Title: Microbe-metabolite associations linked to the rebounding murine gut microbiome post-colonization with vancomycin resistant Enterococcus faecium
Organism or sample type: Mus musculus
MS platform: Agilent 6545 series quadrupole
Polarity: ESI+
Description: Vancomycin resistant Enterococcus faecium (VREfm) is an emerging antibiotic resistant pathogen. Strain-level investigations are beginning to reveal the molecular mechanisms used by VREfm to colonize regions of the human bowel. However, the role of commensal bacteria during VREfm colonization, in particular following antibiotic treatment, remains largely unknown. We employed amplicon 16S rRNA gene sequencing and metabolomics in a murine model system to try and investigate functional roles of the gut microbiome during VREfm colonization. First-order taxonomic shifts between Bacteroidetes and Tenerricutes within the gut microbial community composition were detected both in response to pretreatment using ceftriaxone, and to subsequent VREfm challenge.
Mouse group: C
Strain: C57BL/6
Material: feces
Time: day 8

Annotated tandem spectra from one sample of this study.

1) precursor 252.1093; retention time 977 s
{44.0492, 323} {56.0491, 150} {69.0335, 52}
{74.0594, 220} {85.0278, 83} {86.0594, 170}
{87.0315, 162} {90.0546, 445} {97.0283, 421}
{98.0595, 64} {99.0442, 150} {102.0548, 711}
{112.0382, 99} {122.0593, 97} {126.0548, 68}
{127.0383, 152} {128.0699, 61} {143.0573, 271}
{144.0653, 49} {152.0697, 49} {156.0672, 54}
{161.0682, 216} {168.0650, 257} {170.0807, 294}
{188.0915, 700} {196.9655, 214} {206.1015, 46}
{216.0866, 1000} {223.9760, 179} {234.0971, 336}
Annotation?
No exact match. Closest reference: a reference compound, CC(C)(C)C(N)C(=O)OCC(=O)C(O)C(O)C(O)CO ([M+H]+ 294.1547), shifted by -42.0470 (-C3H6). So [M+H]+ of C9H17NO7. The formula is firmer than the structure.
Fragment ions: m/z 44.0492 C2H6N+ | m/z 56.0491 C3H6N+ | m/z 74.0594 C3H8NO+ | m/z 85.0278 C4H5O2+ | m/z 86.0594 C4H8NO+ | m/z 90.0546 C3H8NO2+ | m/z 97.0283 C5H5O2+ | m/z 102.0548 C4H8NO2+ | m/z 122.0593 C7H8NO+ | m/z 126.0548 C6H8NO2+ | m/z 128.0699 C6H10NO2+ | m/z 168.0650 C8H10NO3+ | m/z 170.0807 C8H12NO3+ | m/z 188.0915 C8H14NO4+ | m/z 206.1015 C8H16NO5+ | m/z 216.0866 C9H14NO5+ | m/z 234.0971 C9H16NO6+

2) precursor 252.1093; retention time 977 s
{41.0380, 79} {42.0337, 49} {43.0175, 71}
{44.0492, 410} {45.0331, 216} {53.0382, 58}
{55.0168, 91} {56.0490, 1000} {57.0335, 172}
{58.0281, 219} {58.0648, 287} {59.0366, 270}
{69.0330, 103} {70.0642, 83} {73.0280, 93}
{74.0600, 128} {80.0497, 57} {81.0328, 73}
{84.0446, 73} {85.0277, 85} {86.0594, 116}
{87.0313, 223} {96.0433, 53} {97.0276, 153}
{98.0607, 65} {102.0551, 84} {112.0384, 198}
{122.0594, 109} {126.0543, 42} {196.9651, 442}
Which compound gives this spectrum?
Ion C9H18NO7+, likely [M+H]+ of C9H17NO7; structure open. (p = 0.95).
Fragment ions: m/z 41.0380 C3H5+ | m/z 42.0337 C2H4N+ | m/z 43.0175 C2H3O+ | m/z 44.0492 C2H6N+ | m/z 45.0331 C2H5O+ | m/z 53.0382 C4H5+ | m/z 55.0168 C3H3O+ | m/z 56.0490 C3H6N+ | m/z 57.0335 C3H5O+ | m/z 58.0281 C2H4NO+ | m/z 58.0648 C3H8N+ | m/z 69.0330 C4H5O+ | m/z 70.0642 C4H8N+ | m/z 73.0280 C3H5O2+ | m/z 74.0600 C3H8NO+ | m/z 80.0497 C5H6N+ | m/z 81.0328 C5H5O+ | m/z 84.0446 C4H6NO+ | m/z 85.0277 C4H5O2+ | m/z 86.0594 C4H8NO+ | m/z 96.0433 C5H6NO+ | m/z 97.0276 C5H5O2+ | m/z 98.0607 C5H8NO+ | m/z 102.0551 C4H8NO2+ | m/z 112.0384 C5H6NO2+ | m/z 122.0594 C7H8NO+ | m/z 126.0543 C6H8NO2+
Structure candidates for C9H17NO7 [M+H]+, most likely first: CC(OC(C(N)C=O)C(O)C(O)CO)C(=O)O (15%) | CC(NC(C=O)C(O)C(O)C(O)CO)C(=O)O (10%) | N-(1-deoxy-fructopyranos-1-yl)-alanine betaine, CC(NCC1(O)OCC(O)C(O)C1O)C(=O)O (4%) | other (71%)

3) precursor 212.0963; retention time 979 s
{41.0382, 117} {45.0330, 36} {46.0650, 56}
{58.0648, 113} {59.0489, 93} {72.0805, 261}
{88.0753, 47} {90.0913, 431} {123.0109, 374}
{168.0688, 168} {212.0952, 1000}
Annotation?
Ion formula C7H18NO4S+; adduct and structure open. Class: Organic sulfonic acids and derivatives. (p = 1.00).
Fragment ions: m/z 41.0382 C3H5+ | m/z 45.0330 C2H5O+ | m/z 46.0650 C2H8N+ | m/z 58.0648 C3H8N+ | m/z 59.0489 C3H7O+ | m/z 72.0805 C4H10N+ | m/z 88.0753 C4H10NO+ | m/z 90.0913 C4H12NO+ | m/z 123.0109 C3H7O3S+ | m/z 168.0688 C5H14NO3S+ | m/z 212.0952 precursor

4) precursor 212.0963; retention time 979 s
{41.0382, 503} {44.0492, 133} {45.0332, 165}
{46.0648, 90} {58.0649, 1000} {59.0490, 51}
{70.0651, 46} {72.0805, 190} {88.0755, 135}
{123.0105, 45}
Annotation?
Ion formula C7H18NO4S+; adduct and structure open. Class: Organic sulfonic acids and derivatives. (p = 0.98).
Fragment ions: m/z 41.0382 C3H5+ | m/z 44.0492 C2H6N+ | m/z 45.0332 C2H5O+ | m/z 46.0648 C2H8N+ | m/z 58.0649 C3H8N+ | m/z 59.0490 C3H7O+ | m/z 70.0651 C4H8N+ | m/z 72.0805 C4H10N+ | m/z 88.0755 C4H10NO+ | m/z 123.0105 C3H7O3S+

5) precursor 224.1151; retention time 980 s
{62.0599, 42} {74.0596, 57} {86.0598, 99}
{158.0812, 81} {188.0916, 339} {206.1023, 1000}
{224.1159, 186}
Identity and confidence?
Ion C8H18NO6+, likely [M+H]+ of C8H17NO6; structure open. Class: Organooxygen compounds. (p = 1.00).
Fragment ions: m/z 62.0599 C2H8NO+ | m/z 74.0596 C3H8NO+ | m/z 86.0598 C4H8NO+ | m/z 158.0812 C7H12NO3+ | m/z 188.0916 C8H14NO4+ | m/z 206.1023 C8H16NO5+
Structure candidates for C8H17NO6 [M+H]+, most likely first: O=CC(NCCO)C(O)C(O)C(O)CO (in silico) (12%) | 3-(2-hydroxyethylamino)-6-(hydroxymethyl)oxane-2,4,5-triol, OCCNC1C(O)OC(CO)C(O)C1O (7%) | OCCNCC1OC(O)(CO)C(O)C1O (4%) | other (77%)
